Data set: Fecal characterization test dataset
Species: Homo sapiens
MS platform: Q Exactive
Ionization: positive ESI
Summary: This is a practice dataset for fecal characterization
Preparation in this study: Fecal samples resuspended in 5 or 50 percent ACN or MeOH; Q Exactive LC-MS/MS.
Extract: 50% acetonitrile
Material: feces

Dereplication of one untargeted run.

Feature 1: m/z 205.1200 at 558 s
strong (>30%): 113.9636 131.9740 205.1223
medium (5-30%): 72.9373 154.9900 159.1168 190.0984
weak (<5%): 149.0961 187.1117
No confident match or formula.

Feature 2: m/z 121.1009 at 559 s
strong (>30%): 79.0544 [C6H7+ loss of C3H6] 93.0699 [C7H9+ loss of C2H4] 105.0697 [C8H9+ loss of CH4] 121.1011 [C9H13+ precursor]
medium (5-30%): 55.0547 [C4H7+ loss of C5H6] 91.0540 [C7H7+ loss of C2H6] 95.0488 98.9357 107.0489 119.0855
weak (<5%): 112.0719
Composition C9H13+; not identified further. (p = 1.00)

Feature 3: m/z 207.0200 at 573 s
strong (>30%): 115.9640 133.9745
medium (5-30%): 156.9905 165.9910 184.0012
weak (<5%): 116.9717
Unknown.

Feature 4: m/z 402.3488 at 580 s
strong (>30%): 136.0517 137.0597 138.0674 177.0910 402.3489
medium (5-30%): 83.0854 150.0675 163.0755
No confident match or formula.

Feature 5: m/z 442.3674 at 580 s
strong (>30%): 84.0809 [C5H10N+] 442.3686 [C29H48NO2+ precursor]
medium (5-30%): 58.0290 [C2H4NO+] 86.0600 [C4H8NO+] 224.0698 227.2856 285.2343 328.2112 384.3236 424.3567 [C29H46NO+ loss of H2O] 428.1341
weak (<5%): 62.9339 74.0138
Composition C29H48NO2+; not identified further. (p = 0.99)

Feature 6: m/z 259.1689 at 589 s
strong (>30%): 203.1063 [C13H15O2+ loss of C4H8] 259.1693 [C17H23O2+ precursor]
medium (5-30%): 57.0703 [C4H9+] 188.0827 [C12H12O2+•]
weak (<5%): 63.9121
Composition C17H23O2+; not identified further. (p = 0.99)

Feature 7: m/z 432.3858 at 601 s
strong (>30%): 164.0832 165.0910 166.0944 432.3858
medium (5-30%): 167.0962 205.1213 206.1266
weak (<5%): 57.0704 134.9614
Unknown.

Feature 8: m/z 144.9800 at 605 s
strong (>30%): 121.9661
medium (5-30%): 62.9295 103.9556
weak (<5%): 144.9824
No annotation.

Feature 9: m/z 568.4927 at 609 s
strong (>30%): 76.0395 [C2H6NO2+] 326.2676 [C19H36NO3+]
medium (5-30%): 69.0702 [C5H9+] 81.0698 [C6H9+] 83.0856 [C6H11+] 95.0854 [C7H11+] 97.1011 [C7H13+] 109.1014 [C8H13+] 121.1013 [C9H13+] 135.1169 [C10H15+] 137.1335 138.8570 210.0430 233.2256 [C17H29+] 251.2366 [C17H31O+] 282.2780 [C18H36NO+] 344.2794 [C19H38NO4+]
Composition C34H66NO5+; not identified further. Class: Carboxylic acids and derivatives. (p = 1.00)

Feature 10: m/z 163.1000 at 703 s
strong (>30%): 163.0977 [C8H11N4+ precursor]
medium (5-30%): 122.0712 [C6H8N3+ loss of C2H3N]
weak (<5%): 76.8744 121.0761 [C7H9N2+ loss of CH2N2] 123.0661 [C5H7N4+ loss of C3H4] 136.0867 [C7H10N3+ loss of HCN] 140.0827
Composition C8H11N4+; not identified further. (p = 0.92)

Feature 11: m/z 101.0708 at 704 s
strong (>30%): 59.0608 [C2H7N2+ loss of C2H2O]
medium (5-30%): 60.0448 [C2H6NO+ loss of C2H3N] 84.0445 [C4H6NO+ loss of NH3] 101.0709 [C4H9N2O+ precursor]
Ion C4H9N2O+, likely [M+H]+ of C4H8N2O; structure open. Class: Carboxylic acids and derivatives. (p = 0.82).
Chance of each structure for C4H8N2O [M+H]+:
0.20 N-(1-aminoethylidene)acetamide, CC(=O)N=C(C)N
0.05 N-(methyliminomethyl)acetamide, CN=CNC(C)=O
0.75 something else

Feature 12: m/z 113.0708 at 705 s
strong (>30%): 69.0450 [C3H5N2+ loss of C2H4O] 113.0709 [C5H9N2O+ precursor]
medium (5-30%): 59.0608 [C2H7N2+ loss of C3H2O] 83.0604 [C4H7N2+ loss of CH2O]
weak (<5%): 70.0654 [C4H8N+ loss of HNCO] 72.0810 95.0603 [C5H7N2+ loss of H2O] 96.0807
Composition C5H9N2O+; not identified further. (p = 1.00)

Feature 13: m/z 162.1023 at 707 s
strong (>30%): 162.1022 [C9H12N3+ precursor]
weak (<5%): 94.0649 [C6H8N+ loss of C3H4N2] 95.0601 [C5H7N2+ loss of C4H5N] 121.0761 [C7H9N2+ loss of C2H3N] 122.0710 [C6H8N3+ loss of C3H4] 122.0837 [C7H10N2+•] 123.0789 [C6H9N3+•] 134.0706 [C7H8N3+ loss of C2H4] 135.0919 [C8H11N2+ loss of HCN] 136.0865 [C7H10N3+ loss of C2H2] 138.9926 145.0758 [C9H9N2+ loss of NH3] 146.0710 [C8H8N3+ loss of CH4] 147.0789 [C8H9N3+•]
Composition C9H12N3+; not identified further. (p = 1.00)

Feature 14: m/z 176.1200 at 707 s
strong (>30%): 176.1181 [C10H14N3+ precursor]
medium (5-30%): 135.0914 [C8H11N2+ loss of C2H3N] 136.0867 [C7H10N3+ loss of C3H4]
weak (<5%): 94.0651 [C6H8N+ loss of C4H6N2] 95.0603 [C5H7N2+ loss of C5H7N] 108.0808 [C7H10N+ loss of C3H4N2] 118.0650 [C8H8N+ loss of C2H6N2] 119.0599 [C7H7N2+ loss of C3H7N] 133.0760 [C8H9N2+ loss of C2H5N] 134.0709 [C7H8N3+ loss of C3H6] 134.0966 [C9H12N+ loss of CH2N2] 135.0437 135.0543 135.0664 135.0800 136.0770 136.0990 [C8H12N2+•] 137.0948 [C7H11N3+•] 148.0868 [C8H10N3+ loss of C2H4] 148.1118 153.9805 158.0714 159.0664 159.0917 [C10H11N2+ loss of NH3] 159.1169 160.0867 [C9H10N3+ loss of CH4] 161.0943 [C9H11N3+•] 161.1201
Composition C10H14N3+; not identified further. (p = 0.92)
